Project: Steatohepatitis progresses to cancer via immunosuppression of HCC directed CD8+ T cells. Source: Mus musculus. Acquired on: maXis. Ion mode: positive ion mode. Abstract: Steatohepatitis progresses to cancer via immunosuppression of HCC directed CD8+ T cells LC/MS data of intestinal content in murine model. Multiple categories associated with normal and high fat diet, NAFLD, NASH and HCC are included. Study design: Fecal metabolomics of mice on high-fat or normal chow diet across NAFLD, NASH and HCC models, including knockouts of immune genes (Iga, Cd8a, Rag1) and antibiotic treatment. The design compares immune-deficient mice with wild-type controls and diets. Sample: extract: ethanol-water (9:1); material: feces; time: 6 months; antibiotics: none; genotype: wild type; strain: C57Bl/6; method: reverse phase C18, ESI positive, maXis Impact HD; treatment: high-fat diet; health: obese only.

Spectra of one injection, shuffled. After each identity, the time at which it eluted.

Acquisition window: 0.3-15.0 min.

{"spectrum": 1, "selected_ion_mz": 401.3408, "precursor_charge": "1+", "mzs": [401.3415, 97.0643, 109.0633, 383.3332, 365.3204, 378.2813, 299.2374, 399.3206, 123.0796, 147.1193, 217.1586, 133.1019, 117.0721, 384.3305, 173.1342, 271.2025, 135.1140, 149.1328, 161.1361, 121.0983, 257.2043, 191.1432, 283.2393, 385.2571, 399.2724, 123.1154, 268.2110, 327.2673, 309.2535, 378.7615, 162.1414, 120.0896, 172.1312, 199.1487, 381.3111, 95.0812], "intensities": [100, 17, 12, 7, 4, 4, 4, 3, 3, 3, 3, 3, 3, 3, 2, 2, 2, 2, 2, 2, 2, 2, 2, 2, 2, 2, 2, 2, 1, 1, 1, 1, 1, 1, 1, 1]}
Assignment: Ion formula C27H45O2+; adduct and structure open. Likely class: Steroids and steroid derivatives. RT = 9.87 min.
Structure candidates for C27H44O2 [M+H]+, most likely first: CC(C)CC(O)CC(C)C1CCC2C3CCC4=CC(=O)CCC4(C)C3CCC12C 0.04; alfacalcidol, C=C1C(=CC=C2CCCC3(C)C2CCC3C(C)CCCC(C)C)CC(O)CC1O 0.03; 3-oxocholest-4-en-26-ol, CC(CO)CCCC(C)C1CCC2C3CCC4=CC(=O)CCC4(C)C3CCC12C 0.03; other 0.90
Annotated peaks: 401.3415 precursor; 365.3204 C27H41+ (2 H2O lost); 327.2673 C23H35O+ (C4H10O lost); 299.2374 C21H31O+; 283.2393 C21H31+; 271.2025 C19H27O+; 217.1586 C15H21O+; 199.1487 C15H19+; 191.1432 C13H19O+; 149.1328 C11H17+; 133.1019 C10H13+; 123.1154 C9H15+; 123.0796 C8H11O+; 109.0633 C7H9O+; 97.0643 C6H9O+

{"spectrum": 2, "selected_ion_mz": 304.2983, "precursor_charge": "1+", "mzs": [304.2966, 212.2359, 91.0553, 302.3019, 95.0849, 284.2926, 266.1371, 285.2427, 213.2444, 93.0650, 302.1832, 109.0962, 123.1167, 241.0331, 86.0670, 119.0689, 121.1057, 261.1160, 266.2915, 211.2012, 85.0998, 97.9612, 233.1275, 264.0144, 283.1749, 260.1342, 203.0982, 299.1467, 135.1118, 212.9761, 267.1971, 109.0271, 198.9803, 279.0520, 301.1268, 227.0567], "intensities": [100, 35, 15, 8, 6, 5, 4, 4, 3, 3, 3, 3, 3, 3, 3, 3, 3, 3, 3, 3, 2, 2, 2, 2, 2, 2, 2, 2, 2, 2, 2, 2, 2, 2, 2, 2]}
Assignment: Ion formula C21H38N+; adduct and structure open. Likely class: Benzene and substituted derivatives. RT = 7.26 min.
Annotated peaks: 304.2966 precursor; 212.2359 C14H30N+ (C7H8 lost); 123.1167 C9H15+; 95.0849 C7H11+; 85.0998 C6H13+

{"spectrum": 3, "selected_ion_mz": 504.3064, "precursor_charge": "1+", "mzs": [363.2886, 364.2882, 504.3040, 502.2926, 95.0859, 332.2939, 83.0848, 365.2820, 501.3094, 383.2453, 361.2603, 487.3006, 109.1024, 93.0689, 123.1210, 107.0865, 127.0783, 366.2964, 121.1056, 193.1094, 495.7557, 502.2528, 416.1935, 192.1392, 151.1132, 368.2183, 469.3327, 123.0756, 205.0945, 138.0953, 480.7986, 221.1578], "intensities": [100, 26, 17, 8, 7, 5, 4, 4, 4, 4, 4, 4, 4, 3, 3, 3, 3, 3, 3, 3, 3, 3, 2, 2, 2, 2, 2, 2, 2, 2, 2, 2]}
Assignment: LPE 20:3, C25H46NO7P, [M+H]+; lysophosphatidylethanolamine by its class-specific fragments. RT = 7.41 min.
Annotated peaks: 504.3040 precursor; 365.2820 C19H42O4P+; 363.2886 C23H39O3+; 332.2939 C22H38NO+; 95.0859 C7H11+; 83.0848 C6H11+

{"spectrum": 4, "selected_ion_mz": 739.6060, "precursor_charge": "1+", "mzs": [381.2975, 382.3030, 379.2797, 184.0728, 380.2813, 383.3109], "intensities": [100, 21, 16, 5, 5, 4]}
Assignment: Ion formula C42H84NaO8+; adduct and structure open. RT = 10.52 min

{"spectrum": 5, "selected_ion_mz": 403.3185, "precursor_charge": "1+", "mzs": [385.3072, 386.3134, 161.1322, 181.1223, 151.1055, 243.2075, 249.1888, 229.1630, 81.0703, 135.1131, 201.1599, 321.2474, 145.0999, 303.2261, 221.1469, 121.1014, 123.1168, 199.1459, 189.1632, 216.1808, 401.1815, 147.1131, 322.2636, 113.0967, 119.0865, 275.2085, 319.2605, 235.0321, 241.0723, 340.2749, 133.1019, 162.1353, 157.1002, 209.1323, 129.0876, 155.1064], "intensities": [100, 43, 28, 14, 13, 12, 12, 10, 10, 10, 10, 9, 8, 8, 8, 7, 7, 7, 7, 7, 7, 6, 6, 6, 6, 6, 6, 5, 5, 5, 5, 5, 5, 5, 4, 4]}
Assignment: Ion formula C26H43O3+; adduct and structure open. Likely class: Steroids and steroid derivatives. RT = 7.66 min.
Annotated peaks: 385.3072 C26H41O2+ (H2O lost); 319.2605 C21H35O2+ (C5H8O lost); 209.1323 C16H17+; 199.1459 C15H19+; 189.1632 C14H21+; 181.1223 C11H17O2+; 161.1322 C12H17+; 157.1002 C12H13+; 155.1064 C9H15O2+; 145.0999 C11H13+; 133.1019 C10H13+; 123.1168 C9H15+; 121.1014 C9H13+; 113.0967 C7H13O+; 81.0703 C6H9+

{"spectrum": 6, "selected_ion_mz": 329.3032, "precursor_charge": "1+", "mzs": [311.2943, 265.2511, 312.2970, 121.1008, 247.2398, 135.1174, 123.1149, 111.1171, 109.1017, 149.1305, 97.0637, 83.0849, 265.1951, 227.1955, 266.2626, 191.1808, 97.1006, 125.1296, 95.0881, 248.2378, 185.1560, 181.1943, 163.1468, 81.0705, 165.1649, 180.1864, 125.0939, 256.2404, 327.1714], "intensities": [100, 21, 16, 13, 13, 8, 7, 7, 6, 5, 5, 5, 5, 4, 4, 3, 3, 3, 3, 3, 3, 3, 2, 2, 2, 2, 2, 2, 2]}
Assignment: Likely formula C20H40O3 ([M+H]+, ion C20H41O3+). Likely class: Fatty Acyls. RT = 10.37 min.
Structure candidates for C20H40O3 [M+H]+, most likely first: ethyl 12-hydroxyoctadecanoate, CCCCCCC(O)CCCCCCCCCCC(=O)OCC 0.09; ethyl 10-hydroxyoctadecanoate, CCCCCCCCC(O)CCCCCCCCC(=O)OCC 0.07; ethyl 9-hydroxyoctadecanoate, CCCCCCCCCC(O)CCCCCCCC(=O)OCC 0.06; other 0.78
Annotated peaks: 311.2943 C20H39O2+ (H2O lost); 265.2511 C18H33O+ (C2H8O2 lost); 247.2398 C18H31+ (C2H10O3 lost); 135.1174 C10H15+; 121.1008 C9H13+; 111.1171 C8H15+; 109.1017 C8H13+; 97.0637 C6H9O+; 83.0849 C6H11+

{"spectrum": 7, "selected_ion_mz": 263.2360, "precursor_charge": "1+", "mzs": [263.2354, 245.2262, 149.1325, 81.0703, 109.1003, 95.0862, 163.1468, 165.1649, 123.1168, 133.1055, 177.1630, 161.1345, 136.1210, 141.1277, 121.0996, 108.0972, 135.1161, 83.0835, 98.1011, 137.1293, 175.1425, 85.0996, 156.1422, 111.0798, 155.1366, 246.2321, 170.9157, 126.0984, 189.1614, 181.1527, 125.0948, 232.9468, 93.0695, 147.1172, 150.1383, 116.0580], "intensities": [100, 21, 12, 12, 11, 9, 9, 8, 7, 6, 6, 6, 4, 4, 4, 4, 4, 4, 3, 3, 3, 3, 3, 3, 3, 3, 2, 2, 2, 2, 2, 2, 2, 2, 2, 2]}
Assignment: Ion formula C18H31O+; adduct and structure open. Likely class: Fatty Acyls. RT = 9.16 min.
Annotated peaks: 263.2354 precursor; 245.2262 C18H29+ (H2O lost); 177.1630 C13H21+ (C5H10O lost); 163.1468 C12H19+; 149.1325 C11H17+; 147.1172 C11H15+; 141.1277 C9H17O+; 135.1161 C10H15+; 125.0948 C8H13O+; 123.1168 C9H15+; 121.0996 C9H13+; 111.0798 C7H11O+; 109.1003 C8H13+; 95.0862 C7H11+; 93.0695 C7H9+; 85.0996 C6H13+; 81.0703 C6H9+

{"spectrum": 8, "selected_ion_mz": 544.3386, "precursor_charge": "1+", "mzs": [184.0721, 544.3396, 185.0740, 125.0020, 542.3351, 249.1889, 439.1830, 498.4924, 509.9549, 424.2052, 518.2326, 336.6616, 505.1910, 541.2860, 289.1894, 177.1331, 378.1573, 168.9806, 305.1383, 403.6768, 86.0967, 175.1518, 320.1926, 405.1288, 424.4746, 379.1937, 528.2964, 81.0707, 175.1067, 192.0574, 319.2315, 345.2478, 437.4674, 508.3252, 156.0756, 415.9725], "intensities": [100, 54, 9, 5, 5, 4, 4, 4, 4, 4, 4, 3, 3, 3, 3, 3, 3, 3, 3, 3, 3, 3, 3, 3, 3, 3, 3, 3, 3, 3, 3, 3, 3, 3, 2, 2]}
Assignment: Likely formula C28H50NO7P ([M+H]+, ion C28H51NO7P+). Likely class: Glycerophospholipids. RT = 7.19 min.
Annotated peaks: 544.3396 precursor; 184.0721 C5H15NO4P+

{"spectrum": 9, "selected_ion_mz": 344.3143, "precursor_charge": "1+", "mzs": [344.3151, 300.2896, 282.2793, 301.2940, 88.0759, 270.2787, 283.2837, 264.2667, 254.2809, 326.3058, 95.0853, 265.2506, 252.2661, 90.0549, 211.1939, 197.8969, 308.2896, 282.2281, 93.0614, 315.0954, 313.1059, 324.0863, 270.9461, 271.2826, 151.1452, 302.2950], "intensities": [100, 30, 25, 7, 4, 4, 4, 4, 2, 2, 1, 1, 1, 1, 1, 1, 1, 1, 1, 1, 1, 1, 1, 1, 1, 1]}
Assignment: Likely formula C20H41NO3 ([M+H]+, ion C20H42NO3+). RT = 7.31 min.
Structure candidates for C20H41NO3 [M+H]+, most likely first: 4-(hydroxymethyl)-2-methyl-6-tetradecyl-1,3-oxazinan-5-ol, CCCCCCCCCCCCCCC1OC(C)NC(CO)C1O 0.10; other 0.90
Annotated peaks: 344.3151 precursor; 326.3058 C20H40NO2+ (H2O lost); 300.2896 C18H38NO2+ (C2H4O lost); 282.2793 C18H36NO+ (C2H6O2 lost); 270.2787 C17H36NO+ (C3H6O2 lost); 265.2506 C18H33O+ (C2H9NO2 lost); 264.2667 C18H34N+ (C2H8O3 lost); 95.0853 C7H11+; 88.0759 C4H10NO+

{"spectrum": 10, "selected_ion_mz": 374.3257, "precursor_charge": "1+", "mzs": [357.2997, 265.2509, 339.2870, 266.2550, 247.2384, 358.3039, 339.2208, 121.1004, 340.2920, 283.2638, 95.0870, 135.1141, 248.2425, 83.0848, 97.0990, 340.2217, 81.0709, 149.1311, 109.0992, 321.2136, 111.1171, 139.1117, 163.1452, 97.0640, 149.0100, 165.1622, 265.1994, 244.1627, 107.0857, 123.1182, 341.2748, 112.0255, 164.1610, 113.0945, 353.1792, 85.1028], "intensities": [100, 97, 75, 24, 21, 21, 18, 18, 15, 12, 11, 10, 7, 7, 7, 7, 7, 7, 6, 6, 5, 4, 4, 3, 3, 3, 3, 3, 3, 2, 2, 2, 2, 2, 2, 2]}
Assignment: [M+NH4]+ of MG 18:1, C21H40O4. RT = 9.83 min.
Annotated peaks: 357.2997 C21H41O4+ (NH3 lost); 339.2870 C21H39O3+ (H2O + NH3 lost); 283.2638 C18H35O2+ (C3H9NO2 lost); 265.2509 C18H33O+; 149.1311 C11H17+; 139.1117 C9H15O+; 121.1004 C9H13+; 111.1171 C8H15+; 83.0848 C6H11+; 81.0709 C6H9+

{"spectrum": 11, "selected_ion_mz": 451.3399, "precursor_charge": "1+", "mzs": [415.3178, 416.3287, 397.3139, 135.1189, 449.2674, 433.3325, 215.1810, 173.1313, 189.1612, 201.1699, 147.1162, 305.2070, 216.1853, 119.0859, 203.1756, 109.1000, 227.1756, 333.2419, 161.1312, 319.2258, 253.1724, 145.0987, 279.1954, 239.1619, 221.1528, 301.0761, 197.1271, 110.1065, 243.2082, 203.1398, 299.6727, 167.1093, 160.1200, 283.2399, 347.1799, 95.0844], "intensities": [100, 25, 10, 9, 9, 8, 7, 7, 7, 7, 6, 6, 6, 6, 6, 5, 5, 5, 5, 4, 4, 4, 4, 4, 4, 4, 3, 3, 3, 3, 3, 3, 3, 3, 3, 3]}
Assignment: Ion formula C27H47O5+; adduct and structure open. RT = 6.68 min.
Annotated peaks: 433.3325 C27H45O4+ (H2O lost); 415.3178 C27H43O3+ (2 H2O lost); 333.2419 C21H33O3+; 319.2258 C20H31O3+; 173.1313 C13H17+; 161.1312 C12H17+; 147.1162 C11H15+; 119.0859 C9H11+; 109.1000 C8H13+

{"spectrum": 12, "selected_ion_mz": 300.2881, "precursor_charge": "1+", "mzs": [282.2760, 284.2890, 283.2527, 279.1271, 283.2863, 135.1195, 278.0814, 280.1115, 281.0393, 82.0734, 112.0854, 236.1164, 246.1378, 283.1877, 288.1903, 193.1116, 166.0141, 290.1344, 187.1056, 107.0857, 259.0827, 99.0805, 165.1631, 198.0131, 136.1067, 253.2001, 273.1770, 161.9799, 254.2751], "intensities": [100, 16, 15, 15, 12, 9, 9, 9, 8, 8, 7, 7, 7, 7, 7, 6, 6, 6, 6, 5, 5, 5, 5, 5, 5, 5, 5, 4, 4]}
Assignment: Ion formula C18H38NO2+; adduct and structure open. RT = 6.86 min.
Annotated peaks: 282.2760 C18H36NO+ (H2O lost); 107.0857 C8H11+; 99.0805 C6H11O+

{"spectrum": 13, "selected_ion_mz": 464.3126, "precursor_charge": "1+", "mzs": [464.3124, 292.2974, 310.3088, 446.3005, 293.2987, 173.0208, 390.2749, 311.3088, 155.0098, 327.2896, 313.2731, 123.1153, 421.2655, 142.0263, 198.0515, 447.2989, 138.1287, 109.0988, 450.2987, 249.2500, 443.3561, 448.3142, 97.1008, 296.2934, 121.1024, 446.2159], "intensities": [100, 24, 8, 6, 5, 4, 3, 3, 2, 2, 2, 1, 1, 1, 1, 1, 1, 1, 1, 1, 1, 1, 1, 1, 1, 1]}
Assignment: Likely formula C23H46NO6P ([M+H]+, ion C23H47NO6P+). Likely class: Glycerophospholipids. RT = 7.98 min.
Structure candidates for C23H46NO6P [M+H]+, most likely first: CCCCCC=CCC=CCCCCCCCCNCCOP(=O)(O)OCC(O)CO (in silico) 0.14; other 0.86
Annotated peaks: 464.3124 precursor; 446.3005 C23H45NO5P+ (H2O lost); 390.2749 C20H41NO4P+ (C3H6O2 lost); 327.2896 C20H39O3+; 313.2731 C19H37O3+; 310.3088 C20H40NO+; 292.2974 C20H38N+; 198.0515 C5H13NO5P+; 173.0208 C3H10O6P+; 155.0098 C3H8O5P+; 142.0263 C2H9NO4P+; 123.1153 C9H15+

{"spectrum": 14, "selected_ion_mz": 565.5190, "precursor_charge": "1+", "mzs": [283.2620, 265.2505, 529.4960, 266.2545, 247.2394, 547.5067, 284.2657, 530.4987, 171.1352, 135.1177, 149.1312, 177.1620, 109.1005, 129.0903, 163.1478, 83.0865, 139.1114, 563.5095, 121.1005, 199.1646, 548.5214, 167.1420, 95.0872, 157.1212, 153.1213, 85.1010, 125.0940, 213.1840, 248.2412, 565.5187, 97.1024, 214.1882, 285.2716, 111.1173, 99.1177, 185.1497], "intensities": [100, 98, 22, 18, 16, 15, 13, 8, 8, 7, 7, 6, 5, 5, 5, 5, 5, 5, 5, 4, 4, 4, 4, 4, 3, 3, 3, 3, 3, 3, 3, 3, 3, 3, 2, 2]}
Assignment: Ion formula C36H69O4+; adduct and structure open. Likely class: Fatty Acyls. RT = 10.53 min.
Annotated peaks: 565.5187 precursor; 547.5067 C36H67O3+ (H2O lost); 529.4960 C36H65O2+ (2 H2O lost); 283.2620 C18H35O2+; 265.2505 C18H33O+; 247.2394 C18H31+; 177.1620 C13H21+; 167.1420 C11H19O+; 163.1478 C12H19+; 149.1312 C11H17+; 139.1114 C9H15O+; 129.0903 C7H13O2+; 121.1005 C9H13+; 109.1005 C8H13+; 83.0865 C6H11+

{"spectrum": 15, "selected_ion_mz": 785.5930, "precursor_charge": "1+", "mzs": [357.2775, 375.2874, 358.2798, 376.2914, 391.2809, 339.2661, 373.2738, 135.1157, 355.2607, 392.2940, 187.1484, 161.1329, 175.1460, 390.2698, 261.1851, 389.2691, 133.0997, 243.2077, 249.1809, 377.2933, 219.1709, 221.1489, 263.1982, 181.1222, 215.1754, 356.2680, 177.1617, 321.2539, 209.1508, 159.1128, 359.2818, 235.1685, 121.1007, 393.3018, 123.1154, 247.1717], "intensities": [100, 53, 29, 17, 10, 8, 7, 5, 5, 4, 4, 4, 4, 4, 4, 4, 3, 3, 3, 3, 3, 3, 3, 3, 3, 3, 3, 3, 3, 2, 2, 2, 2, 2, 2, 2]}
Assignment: Ion formula C48H81O8+; adduct and structure open. Likely class: Steroids and steroid derivatives. RT = 6.01 min.
Annotated peaks: 391.2809 C24H39O4+; 375.2874 C24H39O3+; 373.2738 C24H37O3+; 357.2775 C24H37O2+; 355.2607 C24H35O2+; 339.2661 C24H35O+; 187.1484 C14H19+; 161.1329 C12H17+; 135.1157 C10H15+

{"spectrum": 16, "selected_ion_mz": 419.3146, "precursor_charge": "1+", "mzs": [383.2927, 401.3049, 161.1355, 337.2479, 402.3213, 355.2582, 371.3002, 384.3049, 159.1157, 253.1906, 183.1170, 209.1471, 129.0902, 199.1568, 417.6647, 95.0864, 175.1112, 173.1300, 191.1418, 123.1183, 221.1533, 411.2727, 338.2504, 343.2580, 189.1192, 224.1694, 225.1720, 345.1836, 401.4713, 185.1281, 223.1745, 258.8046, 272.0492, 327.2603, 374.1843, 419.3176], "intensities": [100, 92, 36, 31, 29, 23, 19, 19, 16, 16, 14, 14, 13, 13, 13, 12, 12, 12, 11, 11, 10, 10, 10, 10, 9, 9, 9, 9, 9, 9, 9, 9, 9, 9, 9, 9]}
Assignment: Ion formula C26H43O4+; adduct and structure open. RT = 6.57 min.
Annotated peaks: 419.3176 precursor; 401.3049 C26H41O3+ (H2O lost); 383.2927 C26H39O2+ (2 H2O lost); 221.1533 C14H21O2+; 191.1418 C13H19O+; 183.1170 C14H15+; 175.1112 C12H15O+; 159.1157 C12H15+; 129.0902 C7H13O2+; 95.0864 C7H11+

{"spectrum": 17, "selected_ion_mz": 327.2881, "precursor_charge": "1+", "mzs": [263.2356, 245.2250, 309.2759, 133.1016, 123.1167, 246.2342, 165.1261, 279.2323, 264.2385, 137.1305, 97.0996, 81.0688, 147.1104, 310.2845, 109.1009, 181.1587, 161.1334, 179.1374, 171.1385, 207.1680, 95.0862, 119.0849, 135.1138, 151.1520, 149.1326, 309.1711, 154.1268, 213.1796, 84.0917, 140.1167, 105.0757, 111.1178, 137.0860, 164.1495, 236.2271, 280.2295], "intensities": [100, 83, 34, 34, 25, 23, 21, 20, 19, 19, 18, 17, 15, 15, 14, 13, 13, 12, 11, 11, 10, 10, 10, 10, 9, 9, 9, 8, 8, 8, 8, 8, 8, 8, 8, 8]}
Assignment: Ion formula C20H39O3+; adduct and structure open. Likely class: Fatty Acyls. RT = 9.83 min.
Annotated peaks: 309.2759 C20H37O2+ (H2O lost); 279.2323 C18H31O2+ (C2H8O lost); 263.2356 C18H31O+ (C2H8O2 lost); 245.2250 C18H29+ (C2H10O3 lost); 181.1587 C12H21O+; 171.1385 C10H19O2+; 165.1261 C11H17O+; 149.1326 C11H17+; 133.1016 C10H13+; 123.1167 C9H15+; 119.0849 C9H11+; 109.1009 C8H13+; 97.0996 C7H13+; 95.0862 C7H11+; 81.0688 C6H9+

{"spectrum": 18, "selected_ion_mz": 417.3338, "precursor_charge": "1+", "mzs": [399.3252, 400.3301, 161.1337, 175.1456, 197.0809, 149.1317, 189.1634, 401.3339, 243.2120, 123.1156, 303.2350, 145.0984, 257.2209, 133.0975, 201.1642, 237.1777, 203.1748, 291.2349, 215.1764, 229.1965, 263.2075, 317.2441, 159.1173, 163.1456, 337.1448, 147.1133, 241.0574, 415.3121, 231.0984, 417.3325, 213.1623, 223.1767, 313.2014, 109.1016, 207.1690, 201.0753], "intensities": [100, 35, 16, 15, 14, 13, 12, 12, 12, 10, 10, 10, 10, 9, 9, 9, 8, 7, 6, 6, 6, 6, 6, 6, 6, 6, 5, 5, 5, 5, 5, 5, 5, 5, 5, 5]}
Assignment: Ion formula C27H45O3+; adduct and structure open. Likely class: Steroids and steroid derivatives. RT = 8.09 min.
Structure candidates for C27H44O3 [M+H]+, most likely first: Calcitriol, C=C1C(=CC=C2CCCC3(C)C2CCC3C(C)CCCC(C)(C)O)CC(O)CC1O 0.10; 3-hydroxy-5-cholestenoic acid, CC(CCCC(C)C1CCC2C3CC=C4CC(O)CCC4(C)C3CCC12C)C(=O)O 0.06; Secalciferol, C=C1CCC(O)CC1=CC=C1CCCC2(C)C1CCC2C(C)CCC(O)C(C)(C)O 0.04; other 0.80
Annotated peaks: 417.3325 precursor; 399.3252 C27H43O2+ (H2O lost); 317.2441 C21H33O2+; 213.1623 C16H21+; 201.1642 C15H21+; 189.1634 C14H21+; 159.1173 C12H15+; 149.1317 C11H17+; 123.1156 C9H15+; 109.1016 C8H13+
